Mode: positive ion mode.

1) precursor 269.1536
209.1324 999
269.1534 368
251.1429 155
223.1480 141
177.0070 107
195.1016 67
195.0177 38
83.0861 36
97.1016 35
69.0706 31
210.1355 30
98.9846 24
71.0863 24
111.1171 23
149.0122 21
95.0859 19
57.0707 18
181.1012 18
Ion formula C18H21O2+; adduct and structure open. Eluted at 33.2 min.
Fragment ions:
- 269.1534 = precursor
- 251.1429 = C18H19O+ loss of H2O
- 223.1480 = C17H19+ loss of CH2O2
- 209.1324 = C16H17+ loss of C2H4O2

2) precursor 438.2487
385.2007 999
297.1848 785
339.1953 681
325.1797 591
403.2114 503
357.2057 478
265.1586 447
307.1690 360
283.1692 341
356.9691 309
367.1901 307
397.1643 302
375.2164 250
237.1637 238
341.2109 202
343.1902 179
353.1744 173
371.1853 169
C23H36NO7+; most likely C23H32O7 as [M+NH4]+. No structure assigned. Eluted at 33.2 min.
Fragment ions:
- 403.2114 = C23H31O6+ loss of H2O + NH3
- 385.2007 = C23H29O5+ loss of 2 H2O + NH3
- 375.2164 = C22H31O5+ loss of CH5NO2
- 371.1853 = C22H27O5+ loss of CH9NO2
- 367.1901 = C23H27O4+ loss of H9NO3
- 357.2057 = C22H29O4+ loss of CH7NO3
- 353.1744 = C22H25O4+ loss of CH11NO3
- 343.1902 = C21H27O4+ loss of C2H9NO3
- 341.2109 = C22H29O3+ loss of CH7NO4
- 339.1953 = C22H27O3+ loss of CH9NO4
- 325.1797 = C21H25O3+ loss of C2H11NO4
- 307.1690 = C21H23O2+ loss of C2H13NO5
- 297.1848 = C20H25O2+ loss of C3H11NO5
- 237.1637 = C18H21+

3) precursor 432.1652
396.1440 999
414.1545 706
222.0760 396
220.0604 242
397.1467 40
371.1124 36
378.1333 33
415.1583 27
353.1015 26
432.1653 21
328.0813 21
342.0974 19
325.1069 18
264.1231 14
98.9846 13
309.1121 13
C22H26NO8+; most likely C22H25NO8 as [M+H]+. No structure assigned. Eluted at 33.2 min.
Fragment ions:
- 432.1653 = precursor
- 414.1545 = C22H24NO7+ loss of H2O
- 396.1440 = C22H22NO6+ loss of 2 H2O
- 222.0760 = C11H12NO4+
- 220.0604 = C11H10NO4+

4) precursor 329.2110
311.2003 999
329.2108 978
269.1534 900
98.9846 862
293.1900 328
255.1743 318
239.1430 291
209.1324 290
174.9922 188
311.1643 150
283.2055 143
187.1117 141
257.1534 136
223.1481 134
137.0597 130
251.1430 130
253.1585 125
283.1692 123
Ion formula C21H29O3+; adduct and structure open. Eluted at 33.4 min.
Fragment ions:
- 329.2108 = precursor
- 311.2003 = C21H27O2+ loss of H2O
- 293.1900 = C21H25O+ loss of 2 H2O
- 283.2055 = C20H27O+ loss of CH2O2
- 283.1692 = C19H23O2+ loss of C2H6O
- 269.1534 = C18H21O2+ loss of C3H8O
- 257.1534 = C17H21O2+ loss of C4H8O
- 255.1743 = C18H23O+ loss of C3H6O2
- 253.1585 = C18H21O+ loss of C3H8O2
- 251.1430 = C18H19O+ loss of C3H10O2
- 239.1430 = C17H19O+ loss of C4H10O2
- 223.1481 = C17H19+ loss of C4H10O3
- 209.1324 = C16H17+ loss of C5H12O3
- 187.1117 = C13H15O+ loss of C8H14O2
- 137.0597 = C8H9O2+ loss of C13H20O

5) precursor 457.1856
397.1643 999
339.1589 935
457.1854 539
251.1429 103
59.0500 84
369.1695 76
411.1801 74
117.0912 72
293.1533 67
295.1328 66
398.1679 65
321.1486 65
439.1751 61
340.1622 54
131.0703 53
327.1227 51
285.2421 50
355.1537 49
Ion formula C25H29O8+; adduct and structure open. Eluted at 33.4 min.
Fragment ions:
- 457.1854 = precursor
- 439.1751 = C25H27O7+ loss of H2O
- 411.1801 = C24H27O6+ loss of CH2O2
- 397.1643 = C23H25O6+ loss of C2H4O2
- 369.1695 = C22H25O5+ loss of C3H4O3
- 355.1537 = C21H23O5+ loss of C4H6O3
- 339.1589 = C21H23O4+ loss of C4H6O4
- 327.1227 = C19H19O5+ loss of C6H10O3
- 321.1486 = C21H21O3+ loss of C4H8O5
- 295.1328 = C19H19O3+ loss of C6H10O5
- 293.1533 = C20H21O2+ loss of C5H8O6
- 251.1429 = C18H19O+
- 131.0703 = C6H11O3+
- 117.0912 = C6H13O2+
- 59.0500 = C3H7O+

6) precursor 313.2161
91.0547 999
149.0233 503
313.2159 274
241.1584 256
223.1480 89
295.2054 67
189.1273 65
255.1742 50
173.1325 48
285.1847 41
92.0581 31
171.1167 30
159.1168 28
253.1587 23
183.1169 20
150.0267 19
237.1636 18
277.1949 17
Ion formula C21H29O2+; adduct and structure open. Eluted at 33.6 min.
Fragment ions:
- 313.2159 = precursor
- 295.2054 = C21H27O+ loss of H2O
- 285.1847 = C19H25O2+ loss of C2H4
- 255.1742 = C18H23O+ loss of C3H6O
- 241.1584 = C17H21O+ loss of C4H8O
- 223.1480 = C17H19+ loss of C4H10O2
- 189.1273 = C13H17O+ loss of C8H12O
- 173.1325 = C13H17+ loss of C8H12O2
- 91.0547 = C7H7+

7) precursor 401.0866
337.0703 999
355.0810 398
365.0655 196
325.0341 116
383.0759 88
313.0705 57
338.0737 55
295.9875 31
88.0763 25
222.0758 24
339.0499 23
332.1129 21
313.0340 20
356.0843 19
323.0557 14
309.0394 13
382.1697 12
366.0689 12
Ion formula C20H17O9+; adduct and structure open. Likely class: Anthracenes. Eluted at 33.6 min.
Fragment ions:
- 383.0759 = C20H15O8+ loss of H2O
- 365.0655 = C20H13O7+ loss of 2 H2O
- 355.0810 = C19H15O7+ loss of CH2O2
- 337.0703 = C19H13O6+ loss of CH2O2 + H2O
- 325.0341 = C17H9O7+ loss of C3H8O2
- 313.0705 = C17H13O6+ loss of C3H4O3

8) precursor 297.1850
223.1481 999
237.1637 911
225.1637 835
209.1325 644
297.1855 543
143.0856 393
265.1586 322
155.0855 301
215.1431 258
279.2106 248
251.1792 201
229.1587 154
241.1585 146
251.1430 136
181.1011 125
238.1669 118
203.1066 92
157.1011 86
Ion formula C20H25O2+; adduct and structure open. Eluted at 33.7 min.
Fragment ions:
- 297.1855 = precursor
- 265.1586 = C19H21O+ loss of CH4O
- 251.1792 = C19H23+ loss of CH2O2
- 251.1430 = C18H19O+ loss of C2H6O
- 241.1585 = C17H21O+ loss of C3H4O
- 237.1637 = C18H21+ loss of C2H4O2
- 229.1587 = C16H21O+ loss of C4H4O
- 225.1637 = C17H21+ loss of C3H4O2
- 223.1481 = C17H19+ loss of C3H6O2
- 215.1431 = C15H19O+ loss of C5H6O
- 209.1325 = C16H17+ loss of C4H8O2
- 203.1066 = C13H15O2+ loss of C7H10
- 181.1011 = C14H13+ loss of C6H12O2
- 157.1011 = C12H13+ loss of C8H12O2
- 155.0855 = C12H11+ loss of C8H14O2
- 143.0856 = C11H11+ loss of C9H14O2

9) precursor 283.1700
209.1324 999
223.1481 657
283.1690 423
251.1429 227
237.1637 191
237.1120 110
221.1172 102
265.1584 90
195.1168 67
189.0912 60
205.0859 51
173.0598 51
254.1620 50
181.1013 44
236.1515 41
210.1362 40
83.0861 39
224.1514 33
Ion formula C19H23O2+; adduct and structure open. Eluted at 33.7 min.
Fragment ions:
- 283.1690 = precursor
- 251.1429 = C18H19O+ loss of CH4O
- 237.1637 = C18H21+ loss of CH2O2
- 223.1481 = C17H19+ loss of C2H4O2
- 209.1324 = C16H17+ loss of C3H6O2
- 195.1168 = C15H15+ loss of C4H8O2
- 189.0912 = C12H13O2+ loss of C7H10
- 181.1013 = C14H13+ loss of C5H10O2
- 173.0598 = C11H9O2+ loss of C8H14

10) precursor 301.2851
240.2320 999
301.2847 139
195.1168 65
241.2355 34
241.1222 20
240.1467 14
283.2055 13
Ion formula C17H37N2O2+; adduct and structure open. Eluted at 33.7 min.
Fragment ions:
- 301.2847 = precursor
- 240.2320 = C15H30NO+ loss of C2H7NO
Possible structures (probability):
- lauramidopropyl dimethylamine oxide, CCCCCCCCCCCC(=O)NCCC[N+](C)(C)[O-] as [M+H]+ (0.46)
- N-[3-(2-hydroxyethylamino)propyl]dodecanamide, CCCCCCCCCCCC(=O)NCCCNCCO as [M+H]+ (0.06)
- N-[2-(2-hydroxyethylamino)ethyl]tridecanamide, CCCCCCCCCCCCC(=O)NCCNCCO as [M+H]+ (0.05)
- 3-(dodecanoylamino)propyl-hydroxy-dimethylazanium, CCCCCCCCCCCC(=O)NCCC[N+](C)(C)O as [M]+ (0.03)
- something else (0.40)

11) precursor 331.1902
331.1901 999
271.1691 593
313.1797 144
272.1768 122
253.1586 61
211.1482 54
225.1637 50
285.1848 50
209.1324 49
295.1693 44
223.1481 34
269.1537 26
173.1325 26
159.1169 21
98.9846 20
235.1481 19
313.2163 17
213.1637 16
Ion formula C20H27O4+; adduct and structure open. Eluted at 33.9 min.
Fragment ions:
- 331.1901 = precursor
- 313.1797 = C20H25O3+ loss of H2O
- 295.1693 = C20H23O2+ loss of 2 H2O
- 285.1848 = C19H25O2+ loss of CH2O2
- 271.1691 = C18H23O2+ loss of C2H4O2
- 269.1537 = C18H21O2+ loss of C2H6O2
- 253.1586 = C18H21O+ loss of C2H6O3
- 225.1637 = C17H21+ loss of C3H6O4
- 223.1481 = C17H19+ loss of C3H8O4
- 211.1482 = C16H19+ loss of C4H8O4
- 209.1324 = C16H17+ loss of C4H10O4
- 173.1325 = C13H17+ loss of C7H10O4

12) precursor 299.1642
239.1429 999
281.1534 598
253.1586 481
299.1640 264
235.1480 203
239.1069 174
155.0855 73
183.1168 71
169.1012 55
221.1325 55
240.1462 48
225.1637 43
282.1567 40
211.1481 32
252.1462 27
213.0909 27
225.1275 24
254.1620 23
Ion formula C19H23O3+; adduct and structure open. Eluted at 33.9 min.
Fragment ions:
- 299.1640 = precursor
- 281.1534 = C19H21O2+ loss of H2O
- 253.1586 = C18H21O+ loss of CH2O2
- 239.1429 = C17H19O+ loss of C2H4O2
- 239.1069 = C16H15O2+ loss of C3H8O
- 235.1480 = C18H19+ loss of CH2O2 + H2O
- 225.1637 = C17H21+ loss of C2H2O3
- 221.1325 = C17H17+ loss of C2H6O3
- 183.1168 = C14H15+ loss of C5H8O3
- 169.1012 = C13H13+ loss of C6H10O3
- 155.0855 = C12H11+ loss of C7H12O3

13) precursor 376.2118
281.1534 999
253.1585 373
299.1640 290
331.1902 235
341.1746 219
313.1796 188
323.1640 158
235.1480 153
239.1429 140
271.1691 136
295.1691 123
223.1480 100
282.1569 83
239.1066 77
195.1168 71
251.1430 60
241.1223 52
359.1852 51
Ion formula C21H30NO5+; adduct and structure open. Eluted at 34.0 min.
Fragment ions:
- 359.1852 = C21H27O5+ loss of NH3
- 341.1746 = C21H25O4+ loss of H2O + NH3
- 331.1902 = C20H27O4+ loss of CH3NO
- 323.1640 = C21H23O3+ loss of 2 H2O + NH3
- 313.1796 = C20H25O3+ loss of CH5NO2
- 299.1640 = C19H23O3+ loss of C2H7NO2
- 295.1691 = C20H23O2+ loss of CH7NO3
- 281.1534 = C19H21O2+ loss of C2H9NO3
- 271.1691 = C18H23O2+ loss of C3H7NO3
- 253.1585 = C18H21O+ loss of C3H9NO4
- 251.1430 = C18H19O+ loss of C3H11NO4
- 241.1223 = C16H17O2+ loss of C5H13NO3
- 239.1429 = C17H19O+ loss of C4H11NO4
- 235.1480 = C18H19+ loss of C3H11NO5
- 223.1480 = C17H19+ loss of C4H11NO5
- 195.1168 = C15H15+ loss of C6H15NO5

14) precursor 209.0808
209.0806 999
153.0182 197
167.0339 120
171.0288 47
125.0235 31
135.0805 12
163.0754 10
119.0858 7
Ion formula C11H13O4+; adduct and structure open. Eluted at 34.0 min.
Fragment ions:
- 209.0806 = precursor
- 167.0339 = C8H7O4+ loss of C3H6
- 163.0754 = C10H11O2+ loss of CH2O2
- 153.0182 = C7H5O4+ loss of C4H8
- 135.0805 = C9H11O+ loss of C2H2O3
- 125.0235 = C6H5O3+ loss of C5H8O

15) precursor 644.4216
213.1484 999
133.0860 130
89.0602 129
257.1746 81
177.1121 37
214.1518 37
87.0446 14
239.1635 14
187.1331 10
C30H62NO13+; most likely C30H58O13 as [M+NH4]+. No structure assigned. Eluted at 34.0 min.
Fragment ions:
- 257.1746 = C14H25O4+
- 213.1484 = C12H21O3+
- 133.0860 = C6H13O3+
- 89.0602 = C4H9O2+

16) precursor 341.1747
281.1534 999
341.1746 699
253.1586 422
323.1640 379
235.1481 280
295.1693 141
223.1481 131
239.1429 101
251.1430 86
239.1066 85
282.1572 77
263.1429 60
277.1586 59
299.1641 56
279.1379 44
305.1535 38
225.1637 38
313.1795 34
Ion formula C21H25O4+; adduct and structure open. Eluted at 34.0 min.
Fragment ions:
- 341.1746 = precursor
- 323.1640 = C21H23O3+ loss of H2O
- 299.1641 = C19H23O3+ loss of C2H2O
- 295.1693 = C20H23O2+ loss of CH2O2
- 281.1534 = C19H21O2+ loss of C2H4O2
- 279.1379 = C19H19O2+ loss of C2H6O2
- 277.1586 = C20H21O+ loss of CH2O2 + H2O
- 263.1429 = C19H19O+ loss of C2H6O3
- 253.1586 = C18H21O+ loss of C3H4O3
- 251.1430 = C18H19O+ loss of C3H6O3
- 239.1429 = C17H19O+ loss of C4H6O3
- 239.1066 = C16H15O2+ loss of C5H10O2
- 235.1481 = C18H19+ loss of C3H6O4
- 223.1481 = C17H19+ loss of C4H6O4

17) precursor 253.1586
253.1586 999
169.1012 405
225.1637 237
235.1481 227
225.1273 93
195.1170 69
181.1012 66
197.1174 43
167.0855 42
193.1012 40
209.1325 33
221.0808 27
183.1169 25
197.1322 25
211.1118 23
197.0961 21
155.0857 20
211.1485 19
Ion formula C18H21O+; adduct and structure open. Eluted at 34.0 min.
Fragment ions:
- 253.1586 = precursor
- 235.1481 = C18H19+ loss of H2O
- 225.1637 = C17H21+ loss of CO
- 225.1273 = C16H17O+ loss of C2H4
- 211.1485 = C16H19+ loss of C2H2O
- 211.1118 = C15H15O+ loss of C3H6
- 209.1325 = C16H17+ loss of C2H4O
- 197.1322 = C15H17+ loss of C3H4O
- 197.0961 = C14H13O+ loss of C4H8
- 195.1170 = C15H15+ loss of C3H6O
- 193.1012 = C15H13+ loss of C3H8O
- 183.1169 = C14H15+ loss of C4H6O
- 181.1012 = C14H13+ loss of C4H8O
- 169.1012 = C13H13+ loss of C5H8O
- 167.0855 = C13H11+ loss of C5H10O
- 155.0857 = C12H11+ loss of C6H10O

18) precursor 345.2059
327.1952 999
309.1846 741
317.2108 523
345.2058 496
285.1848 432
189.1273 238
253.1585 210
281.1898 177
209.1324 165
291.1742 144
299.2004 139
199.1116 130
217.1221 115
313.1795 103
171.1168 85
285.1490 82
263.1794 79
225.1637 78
C21H29O4+; most likely C21H28O4 as [M+H]+. No structure assigned. Eluted at 34.0 min.
Fragment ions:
- 345.2058 = precursor
- 327.1952 = C21H27O3+ loss of H2O
- 317.2108 = C20H29O3+ loss of CO
- 313.1795 = C20H25O3+ loss of CH4O
- 309.1846 = C21H25O2+ loss of 2 H2O
- 299.2004 = C20H27O2+ loss of CH2O2
- 291.1742 = C21H23O+ loss of 3 H2O
- 285.1848 = C19H25O2+ loss of C2H4O2
- 285.1490 = C18H21O3+ loss of C3H8O
- 281.1898 = C20H25O+ loss of CH2O2 + H2O
- 263.1794 = C20H23+ loss of CH6O4
- 253.1585 = C18H21O+ loss of C3H8O3
- 225.1637 = C17H21+ loss of C4H8O4
- 217.1221 = C14H17O2+ loss of C7H12O2
- 209.1324 = C16H17+ loss of C5H12O4
- 199.1116 = C14H15O+ loss of C7H14O3
- 189.1273 = C13H17O+ loss of C8H12O3
- 171.1168 = C13H15+ loss of C8H14O4

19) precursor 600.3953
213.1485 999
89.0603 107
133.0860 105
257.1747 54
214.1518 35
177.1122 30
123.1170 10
C28H58NO12+; most likely C28H54O12 as [M+NH4]+. No structure assigned. Eluted at 34.1 min.
Fragment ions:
- 257.1747 = C14H25O4+
- 213.1485 = C12H21O3+
- 133.0860 = C6H13O3+
- 89.0603 = C4H9O2+

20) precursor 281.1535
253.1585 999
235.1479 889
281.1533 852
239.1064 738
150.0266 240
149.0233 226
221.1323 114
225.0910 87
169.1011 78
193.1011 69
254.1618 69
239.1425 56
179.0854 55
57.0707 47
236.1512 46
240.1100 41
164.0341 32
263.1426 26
Ion formula C19H21O2+; adduct and structure open. Eluted at 34.1 min.
Fragment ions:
- 281.1533 = precursor
- 253.1585 = C18H21O+ loss of CO
- 239.1064 = C16H15O2+ loss of C3H6
- 235.1479 = C18H19+ loss of CH2O2
- 225.0910 = C15H13O2+ loss of C4H8
- 221.1323 = C17H17+ loss of C2H4O2
- 193.1011 = C15H13+ loss of C4H8O2
- 179.0854 = C14H11+ loss of C5H10O2
- 169.1011 = C13H13+ loss of C6H8O2
- 57.0707 = C4H9+

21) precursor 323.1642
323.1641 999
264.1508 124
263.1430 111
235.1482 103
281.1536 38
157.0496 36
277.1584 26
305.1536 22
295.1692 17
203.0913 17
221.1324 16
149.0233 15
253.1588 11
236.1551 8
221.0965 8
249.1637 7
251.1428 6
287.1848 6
Ion formula C21H23O3+; adduct and structure open. Eluted at 34.1 min.
Fragment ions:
- 323.1641 = precursor
- 305.1536 = C21H21O2+ loss of H2O
- 295.1692 = C20H23O2+ loss of CO
- 281.1536 = C19H21O2+ loss of C2H2O
- 277.1584 = C20H21O+ loss of CH2O2
- 264.1508 = C19H20O+•
- 263.1430 = C19H19O+ loss of C2H4O2
- 253.1588 = C18H21O+ loss of C3H2O2
- 251.1428 = C18H19O+ loss of C3H4O2
- 249.1637 = C19H21+ loss of C2H2O3
- 235.1482 = C18H19+ loss of C3H4O3
- 221.1324 = C17H17+ loss of C4H6O3
- 221.0965 = C16H13O+ loss of C5H10O2
- 149.0233 = C8H5O3+ loss of C13H18

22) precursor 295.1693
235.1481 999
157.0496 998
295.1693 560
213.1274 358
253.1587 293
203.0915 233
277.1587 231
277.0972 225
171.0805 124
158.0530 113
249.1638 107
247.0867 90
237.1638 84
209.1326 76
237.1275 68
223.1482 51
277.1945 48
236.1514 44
Ion formula C20H23O2+; adduct and structure open. Eluted at 34.1 min.
Fragment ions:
- 295.1693 = precursor
- 277.1587 = C20H21O+ loss of H2O
- 253.1587 = C18H21O+ loss of C2H2O
- 249.1638 = C19H21+ loss of CH2O2
- 237.1638 = C18H21+ loss of C2H2O2
- 237.1275 = C17H17O+ loss of C3H6O
- 235.1481 = C18H19+ loss of C2H4O2
- 223.1482 = C17H19+ loss of C3H4O2
- 213.1274 = C15H17O+ loss of C5H6O
- 209.1326 = C16H17+ loss of C4H6O2
- 171.0805 = C12H11O+ loss of C8H12O

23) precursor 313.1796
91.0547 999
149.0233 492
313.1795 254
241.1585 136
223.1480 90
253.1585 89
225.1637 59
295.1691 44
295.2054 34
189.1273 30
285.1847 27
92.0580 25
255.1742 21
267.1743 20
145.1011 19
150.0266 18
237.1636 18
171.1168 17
Ion formula C20H25O3+; adduct and structure open. Eluted at 34.2 min.
Fragment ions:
- 313.1795 = precursor
- 295.1691 = C20H23O2+ loss of H2O
- 253.1585 = C18H21O+ loss of C2H4O2
- 241.1585 = C17H21O+ loss of C3H4O2
- 225.1637 = C17H21+ loss of C3H4O3
- 223.1480 = C17H19+ loss of C3H6O3
- 149.0233 = C8H5O3+ loss of C12H20
- 91.0547 = C7H7+

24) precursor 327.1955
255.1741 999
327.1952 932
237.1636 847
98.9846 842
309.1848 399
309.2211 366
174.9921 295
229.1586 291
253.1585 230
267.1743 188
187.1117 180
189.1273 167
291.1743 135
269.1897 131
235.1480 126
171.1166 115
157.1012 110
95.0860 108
Ion formula C21H27O3+; adduct and structure open. Eluted at 34.3 min.
Fragment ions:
- 327.1952 = precursor
- 309.1848 = C21H25O2+ loss of H2O
- 291.1743 = C21H23O+ loss of 2 H2O
- 267.1743 = C19H23O+ loss of C2H4O2
- 255.1741 = C18H23O+ loss of C3H4O2
- 253.1585 = C18H21O+ loss of C3H6O2
- 237.1636 = C18H21+ loss of C3H6O3
- 235.1480 = C18H19+ loss of C3H8O3
- 229.1586 = C16H21O+ loss of C5H6O2
- 189.1273 = C13H17O+ loss of C8H10O2
- 187.1117 = C13H15O+ loss of C8H12O2
- 171.1166 = C13H15+ loss of C8H12O3
- 157.1012 = C12H13+ loss of C9H14O3
- 95.0860 = C7H11+

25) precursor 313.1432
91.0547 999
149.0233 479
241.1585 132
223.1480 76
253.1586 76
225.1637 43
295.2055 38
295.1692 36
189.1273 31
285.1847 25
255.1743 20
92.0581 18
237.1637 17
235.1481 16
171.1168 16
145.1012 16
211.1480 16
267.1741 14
Ion formula C19H21O4+; adduct and structure open. Likely class: Benzene and substituted derivatives. Eluted at 34.3 min.
Fragment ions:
- 241.1585 = C17H21O+ loss of C2O3
- 225.1637 = C17H21+ loss of C2O4
- 223.1480 = C17H19+ loss of C2H2O4
- 149.0233 = C8H5O3+ loss of C11H16O
- 91.0547 = C7H7+

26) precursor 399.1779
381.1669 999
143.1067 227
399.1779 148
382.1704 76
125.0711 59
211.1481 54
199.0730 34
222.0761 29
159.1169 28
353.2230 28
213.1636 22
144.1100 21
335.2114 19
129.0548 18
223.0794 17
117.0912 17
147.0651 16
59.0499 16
Ion formula C21H28NaO6+; adduct and structure open. This ion alone may not settle the call. Eluted at 34.4 min.
Fragment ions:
- 399.1779 = precursor
- 381.1669 = C21H26NaO5+ loss of H2O
- 211.1481 = C16H19+ loss of C5H9NaO6
- 143.1067 = C8H15O2+

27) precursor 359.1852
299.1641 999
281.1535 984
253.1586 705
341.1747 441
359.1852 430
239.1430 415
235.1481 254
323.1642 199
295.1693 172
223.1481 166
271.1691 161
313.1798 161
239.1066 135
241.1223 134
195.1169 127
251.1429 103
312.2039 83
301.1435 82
Ion formula C21H27O5+; adduct and structure open. Eluted at 34.4 min.
Fragment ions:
- 359.1852 = precursor
- 341.1747 = C21H25O4+ loss of H2O
- 323.1642 = C21H23O3+ loss of 2 H2O
- 313.1798 = C20H25O3+ loss of CH2O2
- 301.1435 = C18H21O4+ loss of C3H6O
- 299.1641 = C19H23O3+ loss of C2H4O2
- 295.1693 = C20H23O2+ loss of CH2O2 + H2O
- 281.1535 = C19H21O2+ loss of C2H6O3
- 271.1691 = C18H23O2+ loss of C3H4O3
- 253.1586 = C18H21O+ loss of C3H6O4
- 251.1429 = C18H19O+ loss of C3H8O4
- 241.1223 = C16H17O2+ loss of C5H10O3
- 239.1430 = C17H19O+ loss of C4H8O4
- 239.1066 = C16H15O2+ loss of C5H12O3
- 235.1481 = C18H19+ loss of C3H8O5
- 223.1481 = C17H19+ loss of C4H8O5
- 195.1169 = C15H15+ loss of C6H12O5

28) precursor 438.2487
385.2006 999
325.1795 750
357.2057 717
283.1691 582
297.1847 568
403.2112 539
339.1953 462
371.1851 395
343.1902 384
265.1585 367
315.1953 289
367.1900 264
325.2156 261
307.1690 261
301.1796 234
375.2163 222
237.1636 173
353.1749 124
C23H36NO7+; most likely C23H32O7 as [M+NH4]+. No structure assigned. Eluted at 34.4 min.
Fragment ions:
- 403.2112 = C23H31O6+ loss of H2O + NH3
- 385.2006 = C23H29O5+ loss of 2 H2O + NH3
- 375.2163 = C22H31O5+ loss of CH5NO2
- 371.1851 = C22H27O5+ loss of CH9NO2
- 367.1900 = C23H27O4+ loss of H9NO3
- 357.2057 = C22H29O4+ loss of CH7NO3
- 353.1749 = C22H25O4+ loss of CH11NO3
- 343.1902 = C21H27O4+ loss of C2H9NO3
- 339.1953 = C22H27O3+ loss of CH9NO4
- 325.1795 = C21H25O3+ loss of C2H11NO4
- 315.1953 = C20H27O3+ loss of C3H9NO4
- 307.1690 = C21H23O2+ loss of C2H13NO5
- 301.1796 = C19H25O3+ loss of C4H11NO4
- 297.1847 = C20H25O2+ loss of C3H11NO5
- 237.1636 = C18H21+

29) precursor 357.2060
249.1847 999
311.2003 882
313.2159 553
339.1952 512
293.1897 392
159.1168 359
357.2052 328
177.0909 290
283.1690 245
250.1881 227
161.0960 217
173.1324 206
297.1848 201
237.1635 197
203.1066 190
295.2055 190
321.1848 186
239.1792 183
Ion formula C22H29O4+; adduct and structure open. Eluted at 34.5 min.
Fragment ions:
- 357.2052 = precursor
- 339.1952 = C22H27O3+ loss of H2O
- 321.1848 = C22H25O2+ loss of 2 H2O
- 311.2003 = C21H27O2+ loss of CH2O2
- 297.1848 = C20H25O2+ loss of C2H4O2
- 295.2055 = C21H27O+ loss of CH2O3
- 293.1897 = C21H25O+ loss of CH2O2 + H2O
- 283.1690 = C19H23O2+ loss of C3H6O2
- 249.1847 = C16H25O2+ loss of C6H4O2
- 239.1792 = C18H23+ loss of C4H6O4
- 237.1635 = C18H21+ loss of C4H8O4
- 203.1066 = C13H15O2+ loss of C9H14O2
- 177.0909 = C11H13O2+ loss of C11H16O2
- 173.1324 = C13H17+ loss of C9H12O4
- 161.0960 = C11H13O+ loss of C11H16O3
- 159.1168 = C12H15+ loss of C10H14O4

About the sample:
Organism or sample type: Aspergillus nidulans
Mass spectrometer: Q Exactive
Preparation in this study: Organic solvent extracts of fungal cultures analysed by LC-MS/MS on a Q Exactive.
Study design: Aspergillus nidulans wild type is compared with a strain in which the histone deacetylase RpdA is knocked down, to see how HDAC loss changes the secondary metabolome. Three biological replicates of each strain were extracted with organic solvent.
Strain: FGSC A4
Extract: organic solvent extract
Genotype: wild type
Dataset: Effect of HDAC inhibition on metabolome of Aspergillus nidulans and discovery of many aspercryptins
